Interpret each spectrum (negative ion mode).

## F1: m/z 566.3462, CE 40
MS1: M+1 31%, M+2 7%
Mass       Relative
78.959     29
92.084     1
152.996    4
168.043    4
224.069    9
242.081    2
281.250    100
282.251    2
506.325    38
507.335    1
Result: Level 3: LPC 18:1 | C26H52NO7P | [M+HCOO]-. Retention time: 13.8 min.
Peaks:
  m/z 78.959 O3P-
  m/z 152.996 C3H6O5P-
  m/z 224.069 C7H15NO5P-
  m/z 281.250 C18H33O2-
  m/z 506.325 C25H49NO7P- loss of C2H4O2

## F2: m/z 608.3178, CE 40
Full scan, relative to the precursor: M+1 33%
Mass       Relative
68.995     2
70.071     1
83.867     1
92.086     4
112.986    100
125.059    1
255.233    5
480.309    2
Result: Ion formula C26H52NNaO11P-; adduct and structure open. Another ion of the same compound would help confirm this. (p = 0.98). Retention time: 13.6 min.
Peaks:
  m/z 112.986 C2H2NaO4-
  m/z 255.233 C16H31O2-

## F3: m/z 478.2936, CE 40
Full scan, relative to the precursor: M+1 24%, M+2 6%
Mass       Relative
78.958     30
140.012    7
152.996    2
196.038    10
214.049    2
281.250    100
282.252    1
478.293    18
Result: Lipid: LPE 18:1 (C23H46NO7P, [M-H]-). Double-bond position and branching are not determined. Retention time: 13.6 min.
Peaks:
  m/z 78.958 O3P-
  m/z 140.012 C2H7NO4P-
  m/z 196.038 C5H11NO5P-
  m/z 281.250 C18H33O2-
  m/z 478.293 C23H45NO7P- (precursor)

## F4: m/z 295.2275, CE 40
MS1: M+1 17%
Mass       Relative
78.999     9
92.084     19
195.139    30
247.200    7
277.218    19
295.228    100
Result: Ion formula C18H31O3-; adduct and structure open. Likely class: Fatty Acyls. May be an in-source fragment. (p = 1.00). Retention time: 13.5 min.
Peaks:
  m/z 195.139 C12H19O2-
  m/z 277.218 C18H29O2- loss of H2O
  m/z 295.228 C18H31O3- (precursor)

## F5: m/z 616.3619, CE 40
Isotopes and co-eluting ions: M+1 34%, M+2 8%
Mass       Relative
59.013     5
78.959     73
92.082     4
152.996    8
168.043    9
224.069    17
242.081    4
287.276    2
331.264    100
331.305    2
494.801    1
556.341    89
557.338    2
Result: Level 3: LPC 22:4 | C30H54NO7P | [M+HCOO]-. The chain is known only by its carbons and double bonds. Retention time: 13.8 min.
Peaks:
  m/z 59.013 C2H3O2-
  m/z 78.959 O3P-
  m/z 152.996 C3H6O5P-
  m/z 168.043 C4H11NO4P-
  m/z 224.069 C7H15NO5P-
  m/z 242.081 C7H17NO6P-
  m/z 331.264 C22H35O2-
  m/z 556.341 C29H51NO7P- loss of C2H4O2

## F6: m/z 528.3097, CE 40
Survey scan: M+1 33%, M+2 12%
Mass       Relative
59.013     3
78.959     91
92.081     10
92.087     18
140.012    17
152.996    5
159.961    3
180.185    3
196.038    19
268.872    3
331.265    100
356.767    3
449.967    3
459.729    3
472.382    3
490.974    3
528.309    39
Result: Fragments are those of a lysophosphatidylethanolamine. Mass fits LPE 22:4, C27H48NO7P, as [M-H]-. Retention time: 13.7 min.
Peaks:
  m/z 78.959 O3P-
  m/z 140.012 C2H7NO4P-
  m/z 152.996 C3H6O5P-
  m/z 196.038 C5H11NO5P-
  m/z 331.265 C22H35O2-
  m/z 528.309 C27H47NO7P- (precursor)

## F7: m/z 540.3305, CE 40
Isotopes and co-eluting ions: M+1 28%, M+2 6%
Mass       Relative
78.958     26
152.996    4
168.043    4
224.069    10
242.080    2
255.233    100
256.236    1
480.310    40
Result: Level 3: LPC 16:0 | C24H50NO7P | [M+HCOO]-. Retention time: 13.6 min.
Peaks:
  m/z 78.958 O3P-
  m/z 152.996 C3H6O5P-
  m/z 224.069 C7H15NO5P-
  m/z 255.233 C16H31O2-
  m/z 480.310 C23H47NO7P- loss of C2H4O2

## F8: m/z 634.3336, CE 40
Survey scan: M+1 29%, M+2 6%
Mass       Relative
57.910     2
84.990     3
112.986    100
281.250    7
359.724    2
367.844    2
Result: Ion formula C28H54NNaO11P-; adduct and structure open. Another ion of the same compound would help confirm this. (p = 0.98). Retention time: 13.8 min.
Peaks:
  m/z 112.986 C2H2NaO4-

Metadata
Sample origin: Canis lupus familiaris
Mass spectrometer: Thermo Q Exactive Orbitrap
Material: serum
Sample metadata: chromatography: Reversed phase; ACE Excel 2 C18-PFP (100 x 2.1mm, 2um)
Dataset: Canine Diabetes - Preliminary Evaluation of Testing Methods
